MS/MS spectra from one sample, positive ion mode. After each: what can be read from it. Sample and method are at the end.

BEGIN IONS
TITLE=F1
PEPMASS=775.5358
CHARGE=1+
107.0856 78 C8H11+
109.1013 68 C8H13+
121.1013 60 C9H13+
123.1169 60 C9H15+
125.0962 50 C8H13O+
133.1013 46 C10H13+
135.1169 42 C10H15+
137.0962 46 C9H13O+
147.1170 61 C11H15+
149.1327 100 C11H17+
165.1276 55 C11H17O+
173.1327 42 C13H17+
177.1640 78 C13H21+
187.1483 88 C14H19+
189.1639 73 C14H21+
205.1589 81 C14H21O+
207.1745 90 C14H23O+
225.1852 57 C14H25O2+
END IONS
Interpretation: Oligomycin C, CCC1C=CC=CCC(C)C(O)C(C)C(=O)C(C)C(O)C(C)C(=O)C(C)C(O)C(C)C=CC(=O)OC2C(C)C(CC1)OC1(CCC(C)C(CC(C)O)O1)C2C or a close isomer (C45H74O10, [M+H]+). (p = 0.90). Observed at 8.3 min.

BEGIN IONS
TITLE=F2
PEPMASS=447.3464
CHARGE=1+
107.0857 22 C8H11+
109.0649 8 C7H9O+
109.1013 19 C8H13+
111.0805 8 C7H11O+
121.1013 11 C9H13+
123.0806 10
123.1169 19 C9H15+
133.1013 11 C10H13+
137.0961 9 C9H13O+
147.1171 11 C11H15+
149.1328 39 C11H17+
161.1325 8 C12H17+
165.1274 8 C11H17O+
167.1429 8 C11H19O+
189.1639 18 C14H21+
207.1746 14 C14H23O+
389.3032 21
447.3448 100 C28H47O4+ (precursor)
END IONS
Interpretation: Composition C28H47O4+; not identified further. (p = 0.98). Observed at 8.3 min.

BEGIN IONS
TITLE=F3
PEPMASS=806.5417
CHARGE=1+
107.0857 78 C8H11+
109.1013 84 C8H13+
121.1013 56 C9H13+
123.0806 49
123.1170 65 C9H15+
133.1013 49 C10H13+
137.0962 55 C9H13O+
139.1119 57 C9H15O+
147.1170 100 C11H15+
149.1327 80 C11H17+
175.1484 62 C13H19+
179.1068 54 C11H15O2+
181.1226 94 C11H17O2+
189.1641 58 C14H21+
207.1746 86 C14H23O+
221.1539 100 C14H21O2+
225.1852 72 C14H25O2+
305.2115 75 C19H29O3+
END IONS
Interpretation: Ion C45H76NO11+, likely [M+NH4]+ of C45H72O11; structure open. (p = 0.98). Observed at 8.3 min.
Possible structures for C45H72O11 [M+NH4]+ (probability): CCC1C=CC=CCC(C)C(=O)C(C)(O)C(=O)C(C)C(O)C(C)C(=O)C(C)C(O)C(C)C=CC(=O)OC2C(C)C(CC1)OC1(CCC(C)C(CC(C)O)O1)C2C (in silico) (11%); CCC1C=CC=CCC(C)C(O)C(C)C(=O)C(C)C(O)C(C)C(=O)C(C)C(O)C(C)C=CC(=O)OC2C(C)C(CC1=O)OC1(CCC(C)C(CC(C)O)O1)C2C (in silico) (3%); none of these (86%)

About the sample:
Organism: Streptomyces sp.
MS platform: Q Exactive
Time: 14 days
Material: culture extract
Method: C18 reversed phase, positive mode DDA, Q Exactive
Extract: methanol
Medium: ISP-2 agar
Title: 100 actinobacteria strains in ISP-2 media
